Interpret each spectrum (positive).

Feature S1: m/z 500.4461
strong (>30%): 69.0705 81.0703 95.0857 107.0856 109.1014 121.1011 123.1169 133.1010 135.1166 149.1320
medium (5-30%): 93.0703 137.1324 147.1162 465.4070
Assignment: The ion is C33H58NO2+. Likely class: Prenol lipids. RT = 1164 s.
Assigned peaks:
149.1320 C11H17+
147.1162 C11H15+
137.1324 C10H17+
135.1166 C10H15+
133.1010 C10H13+
123.1169 C9H15+
121.1011 C9H13+
109.1014 C8H13+
107.0856 C8H11+
95.0857 C7H11+
93.0703 C7H9+
81.0703 C6H9+
69.0705 C5H9+

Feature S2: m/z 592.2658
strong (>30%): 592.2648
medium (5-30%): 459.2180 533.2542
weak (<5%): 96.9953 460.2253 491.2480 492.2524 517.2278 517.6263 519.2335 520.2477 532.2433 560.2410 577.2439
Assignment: Unknown. RT = 1175 s

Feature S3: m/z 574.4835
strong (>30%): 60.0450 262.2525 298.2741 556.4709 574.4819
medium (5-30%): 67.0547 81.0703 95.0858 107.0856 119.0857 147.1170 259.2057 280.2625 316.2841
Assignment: The ion is C36H64NO4+. RT = 1180 s.
Assigned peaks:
574.4819 C36H64NO4+ precursor
556.4709 C36H62NO3+ (H2O lost)
316.2841 C18H38NO3+
298.2741 C18H36NO2+
280.2625 C18H34NO+
262.2525 C18H32N+
259.2057 C18H27O+
147.1170 C11H15+
119.0857 C9H11+
107.0856 C8H11+
95.0858 C7H11+
81.0703 C6H9+
67.0547 C5H7+
60.0450 C2H6NO+

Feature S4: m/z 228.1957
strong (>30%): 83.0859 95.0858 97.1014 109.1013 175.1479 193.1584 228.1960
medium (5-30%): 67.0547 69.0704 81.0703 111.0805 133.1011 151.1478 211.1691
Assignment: The ion is C13H26NO2+. Likely class: Fatty Acyls. RT = 1187 s.
Assigned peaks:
228.1960 C13H26NO2+ precursor
211.1691 C13H23O2+ (NH3 lost)
193.1584 C13H21O+ (H2O + NH3 lost)
175.1479 C13H19+ (2 H2O + NH3 lost)
151.1478 C11H19+ (C2H7NO2 lost)
133.1011 C10H13+ (C3H13NO2 lost)
111.0805 C7H11O+ (C6H15NO lost)
109.1013 C8H13+ (C5H13NO2 lost)
97.1014 C7H13+ (C6H13NO2 lost)
95.0858 C7H11+ (C6H15NO2 lost)
83.0859 C6H11+ (C7H15NO2 lost)
81.0703 C6H9+ (C7H17NO2 lost)
69.0704 C5H9+ (C8H17NO2 lost)
67.0547 C5H7+ (C8H19NO2 lost)

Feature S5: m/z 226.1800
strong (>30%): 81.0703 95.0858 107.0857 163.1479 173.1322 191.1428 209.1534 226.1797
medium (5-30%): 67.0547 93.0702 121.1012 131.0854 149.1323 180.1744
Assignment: The ion is C13H24NO2+. RT = 1188 s.
Assigned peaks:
226.1797 C13H24NO2+ precursor
209.1534 C13H21O2+ (NH3 lost)
191.1428 C13H19O+ (H2O + NH3 lost)
180.1744 C12H22N+ (CH2O2 lost)
173.1322 C13H17+ (2 H2O + NH3 lost)
163.1479 C12H19+ (CH5NO2 lost)
149.1323 C11H17+ (C2H7NO2 lost)
131.0854 C10H11+ (C3H13NO2 lost)
121.1012 C9H13+ (C4H11NO2 lost)
107.0857 C8H11+ (C5H13NO2 lost)
95.0858 C7H11+ (C6H13NO2 lost)
93.0702 C7H9+ (C6H15NO2 lost)
81.0703 C6H9+ (C7H15NO2 lost)
67.0547 C5H7+ (C8H17NO2 lost)

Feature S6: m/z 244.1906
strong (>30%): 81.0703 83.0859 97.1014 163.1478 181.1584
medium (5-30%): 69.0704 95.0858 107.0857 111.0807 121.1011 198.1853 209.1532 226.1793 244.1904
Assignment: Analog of Brassylic acid (O=C(O)CCCCCCCCCCCC(=O)O); mass difference -0.9840, +HN -O. (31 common, 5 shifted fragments) So [M+H]+ of C13H25NO3. Likely change: O replaced by NH (such as acid to amide). The link is tentative. RT = 1188 s.
Assigned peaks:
244.1904 C13H26NO3+ precursor
226.1793 C13H24NO2+ (H2O lost)
209.1532 C13H21O2+ (H2O + NH3 lost)
198.1853 C12H24NO+ (CH2O2 lost)
181.1584 C12H21O+ (CH5NO2 lost)
163.1478 C12H19+ (CH7NO3 lost)
121.1011 C9H13+ (C4H13NO3 lost)
111.0807 C7H11O+ (C6H15NO2 lost)
107.0857 C8H11+ (C5H15NO3 lost)
97.1014 C7H13+ (C6H13NO3 lost)
95.0858 C7H11+ (C6H15NO3 lost)
83.0859 C6H11+ (C7H15NO3 lost)
81.0703 C6H9+ (C7H17NO3 lost)
69.0704 C5H9+ (C8H17NO3 lost)

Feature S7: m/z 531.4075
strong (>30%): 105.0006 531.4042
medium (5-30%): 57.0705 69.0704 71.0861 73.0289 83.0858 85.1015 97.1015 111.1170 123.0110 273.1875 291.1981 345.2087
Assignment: [M+H]+ of C30H58O5S; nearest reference CCCCCCCCCCCCOC(=O)CCSCCC(=O)OCCCCCCC(O)CCCCC, or a close isomer. Chain isomers are possible. Class: Organic acids and derivatives > Carboxylic acids and derivatives. RT = 1203 s.
Assigned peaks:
531.4042 C30H59O5S+ precursor
345.2087 C18H33O4S+ (C12H26O lost)
291.1981 C15H31O3S+
273.1875 C15H29O2S+
123.0110 C3H7O3S+
111.1170 C8H15+
105.0006 C3H5O2S+
97.1015 C7H13+
85.1015 C6H13+
83.0858 C6H11+
73.0289 C3H5O2+
71.0861 C5H11+

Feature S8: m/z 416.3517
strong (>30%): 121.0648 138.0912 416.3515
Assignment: Level 3: related to the [M+H]+ ion of C18 0 N-Acyl Tyramine, CCCCCCCCCCCCCCCCCC(=O)NCCc1ccc(O)cc1, with +C (+12.0000 Da). 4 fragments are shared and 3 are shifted. Formula C27H45NO2, [M+H]+. RT = 1208 s.
Assigned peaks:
416.3515 C27H46NO2+ precursor
138.0912 C8H12NO+
121.0648 C8H9O+

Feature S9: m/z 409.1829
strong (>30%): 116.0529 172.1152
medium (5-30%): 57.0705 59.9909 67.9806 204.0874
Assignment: No annotation. RT = 1212 s

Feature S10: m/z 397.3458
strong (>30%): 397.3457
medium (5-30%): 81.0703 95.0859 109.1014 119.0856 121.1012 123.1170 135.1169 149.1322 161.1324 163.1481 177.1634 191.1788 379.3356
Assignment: The ion is C28H45O+. Likely class: Steroids and steroid derivatives. RT = 1218 s.
Assigned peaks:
397.3457 C28H45O+ precursor
379.3356 C28H43+ (H2O lost)
191.1788 C14H23+
177.1634 C13H21+
163.1481 C12H19+
161.1324 C12H17+
149.1322 C11H17+
135.1169 C10H15+
123.1170 C9H15+
121.1012 C9H13+
119.0856 C9H11+
109.1014 C8H13+
95.0859 C7H11+
81.0703 C6H9+
Possible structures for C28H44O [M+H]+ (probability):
ergosta-5,7,24(28)-trien-3beta-ol, C=C(CCC(C)C1CCC2C3=CC=C4CC(O)CCC4(C)C3CCC21C)C(C)C, p=0.08
Vitamin D2, C=C1CCC(O)CC1=CC=C1CCCC2(C)C1CCC2C(C)C=CC(C)C(C)C, p=0.05
not listed, p=0.87

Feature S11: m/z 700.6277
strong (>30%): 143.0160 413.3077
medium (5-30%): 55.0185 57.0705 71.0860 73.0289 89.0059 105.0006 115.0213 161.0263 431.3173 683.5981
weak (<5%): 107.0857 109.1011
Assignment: Unknown. RT = 1218 s

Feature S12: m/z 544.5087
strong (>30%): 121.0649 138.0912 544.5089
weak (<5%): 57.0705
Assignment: Neutral formula C36H65NO2 ([M+H]+); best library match n-(4-Hydroxyphenethyl)octacosanamide, SMILES CCCCCCCCCCCCCCCCCCCCCCCCCCCC(=O)NCCc1ccc(O)cc1. Chain isomers are possible. RT = 1230 s.
Assigned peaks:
544.5089 C36H66NO2+ precursor
138.0912 C8H12NO+
121.0649 C8H9O+
57.0705 C4H9+

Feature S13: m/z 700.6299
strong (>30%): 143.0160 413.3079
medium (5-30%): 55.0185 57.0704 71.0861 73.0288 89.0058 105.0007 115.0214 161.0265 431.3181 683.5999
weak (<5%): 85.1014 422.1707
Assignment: Unknown. RT = 1232 s

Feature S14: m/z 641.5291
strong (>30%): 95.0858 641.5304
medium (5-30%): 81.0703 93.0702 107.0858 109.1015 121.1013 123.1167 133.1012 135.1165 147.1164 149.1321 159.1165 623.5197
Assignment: Precursor ion composition C45H69O2+; no structure assigned. RT = 1235 s.
Assigned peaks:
641.5304 C45H69O2+ precursor
623.5197 C45H67O+ (H2O lost)
159.1165 C12H15+
149.1321 C11H17+
147.1164 C11H15+
135.1165 C10H15+
133.1012 C10H13+
123.1167 C9H15+
121.1013 C9H13+
109.1015 C8H13+
107.0858 C8H11+
95.0858 C7H11+
93.0702 C7H9+
81.0703 C6H9+

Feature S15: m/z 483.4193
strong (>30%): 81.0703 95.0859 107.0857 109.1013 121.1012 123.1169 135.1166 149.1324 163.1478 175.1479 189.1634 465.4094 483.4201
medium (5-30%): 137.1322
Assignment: The ion is C33H55O2+. RT = 1239 s.
Assigned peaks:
483.4201 C33H55O2+ precursor
465.4094 C33H53O+ (H2O lost)
189.1634 C14H21+
175.1479 C13H19+
163.1478 C12H19+
149.1324 C11H17+
137.1322 C10H17+
135.1166 C10H15+
123.1169 C9H15+
121.1012 C9H13+
109.1013 C8H13+
107.0857 C8H11+
95.0859 C7H11+
81.0703 C6H9+

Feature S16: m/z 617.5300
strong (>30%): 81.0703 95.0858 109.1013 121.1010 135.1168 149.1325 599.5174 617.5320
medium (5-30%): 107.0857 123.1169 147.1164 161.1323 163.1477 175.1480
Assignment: The ion is best explained as C43H69O2+. RT = 1245 s.
Assigned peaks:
617.5320 C43H69O2+ precursor
599.5174 C43H67O+ (H2O lost)
175.1480 C13H19+
163.1477 C12H19+
161.1323 C12H17+
149.1325 C11H17+
147.1164 C11H15+
135.1168 C10H15+
123.1169 C9H15+
121.1010 C9H13+
109.1013 C8H13+
107.0857 C8H11+
95.0858 C7H11+
81.0703 C6H9+

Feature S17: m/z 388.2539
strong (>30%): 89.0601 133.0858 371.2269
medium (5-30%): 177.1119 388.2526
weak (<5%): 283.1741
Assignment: Best structure, with high confidence: Octaethylene glycol, OCCOCCOCCOCCOCCOCCOCCOCCO (C16H34O9, [M+NH4]+). Likely class: Organooxygen compounds. RT = 1251 s.
Assigned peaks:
388.2526 C16H38NO9+ precursor
371.2269 C16H35O9+ (NH3 lost)
177.1119 C8H17O4+ from *CCOCCOCCOCCO
133.0858 C6H13O3+ from *CCOCCOCCO
89.0601 C4H9O2+ from *CCOCCO
Possible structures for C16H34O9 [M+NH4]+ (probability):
Octaethylene glycol, OCCOCCOCCOCCOCCOCCOCCOCCO, p=0.92
not listed, p=0.08

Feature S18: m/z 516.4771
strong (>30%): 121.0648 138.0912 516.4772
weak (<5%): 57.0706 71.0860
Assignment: C34H61NO2, [M+H]+, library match (level 2). SMILES C(=O)(CCCCCCCCCCCCCCCCCCCCCCCCC)NCCc1ccc(O)cc1 Chain, branch and double-bond positions are not determined. Class: Benzenoids / Phenols. RT = 1253 s.
Assigned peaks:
516.4772 C34H62NO2+ precursor
138.0912 C8H12NO+
121.0648 C8H9O+
71.0860 C5H11+
57.0706 C4H9+

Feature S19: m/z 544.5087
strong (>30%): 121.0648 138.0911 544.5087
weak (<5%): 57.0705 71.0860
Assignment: [M+H]+, C36H65NO2, CCCCCCCCCCCCCCCCCCCCCCCCCCCC(=O)NCCc1ccc(O)cc1, n-(4-Hydroxyphenethyl)octacosanamide [level 2] Chain isomers are possible. Compound class: Benzenoids > Phenols. RT = 1263 s.
Assigned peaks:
544.5087 C36H66NO2+ precursor
138.0911 C8H12NO+
121.0648 C8H9O+
71.0860 C5H11+
57.0705 C4H9+

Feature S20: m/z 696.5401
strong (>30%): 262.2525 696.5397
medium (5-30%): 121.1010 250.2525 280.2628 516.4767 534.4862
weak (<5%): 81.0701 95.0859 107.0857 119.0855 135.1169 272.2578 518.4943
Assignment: The ion is C40H74NO8+. Likely class: Sphingolipids. RT = 1270 s.
Assigned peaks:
696.5397 C40H74NO8+ precursor
518.4943 C34H64NO2+ (C6H10O6 lost)
516.4767 C34H62NO2+ (C6H12O6 lost)
280.2628 C18H34NO+
262.2525 C18H32N+
250.2525 C17H32N+
135.1169 C10H15+
121.1010 C9H13+
95.0859 C7H11+
81.0701 C6H9+

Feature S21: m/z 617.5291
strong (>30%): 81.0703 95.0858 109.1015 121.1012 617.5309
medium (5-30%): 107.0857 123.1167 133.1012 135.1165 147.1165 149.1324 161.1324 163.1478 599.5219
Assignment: Formula only (level 4): ion C43H69O2+; adduct uncertain. RT = 1283 s.
Assigned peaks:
617.5309 C43H69O2+ precursor
163.1478 C12H19+
161.1324 C12H17+
149.1324 C11H17+
147.1165 C11H15+
135.1165 C10H15+
133.1012 C10H13+
123.1167 C9H15+
121.1012 C9H13+
109.1015 C8H13+
107.0857 C8H11+
95.0858 C7H11+
81.0703 C6H9+

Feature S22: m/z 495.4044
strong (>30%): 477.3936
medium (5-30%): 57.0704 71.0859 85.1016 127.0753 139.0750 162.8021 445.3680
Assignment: Best ion formula, uncertain: C30H55O5+. RT = 1305 s.
Assigned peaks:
477.3936 C30H53O4+ (H2O lost)
445.3680 C29H49O3+ (CH6O2 lost)
139.0750 C8H11O2+
127.0753 C7H11O2+
85.1016 C6H13+
71.0859 C5H11+
57.0704 C4H9+

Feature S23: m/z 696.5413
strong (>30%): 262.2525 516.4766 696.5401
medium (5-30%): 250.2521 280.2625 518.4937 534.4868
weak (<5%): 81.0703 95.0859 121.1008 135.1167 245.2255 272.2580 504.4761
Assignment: C40H74NO8+; most likely C40H73NO8 as [M+H]+. No structure assigned. Likely class: Sphingolipids. RT = 1311 s.
Assigned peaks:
696.5401 C40H74NO8+ precursor
534.4868 C34H64NO3+ (C6H10O5 lost)
518.4937 C34H64NO2+ (C6H10O6 lost)
516.4766 C34H62NO2+ (C6H12O6 lost)
280.2625 C18H34NO+
272.2580 C16H34NO2+
262.2525 C18H32N+
250.2521 C17H32N+
245.2255 C18H29+
121.1008 C9H13+
81.0703 C6H9+

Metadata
Source: Solanum
Instrument: Q Exactive Plus
Preparation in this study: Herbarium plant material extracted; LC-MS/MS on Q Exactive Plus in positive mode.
Method: positive mode, Q Exactive Plus
Material: herbarium plant specimen
Title: RFA Herbarium Solanum samples 2018
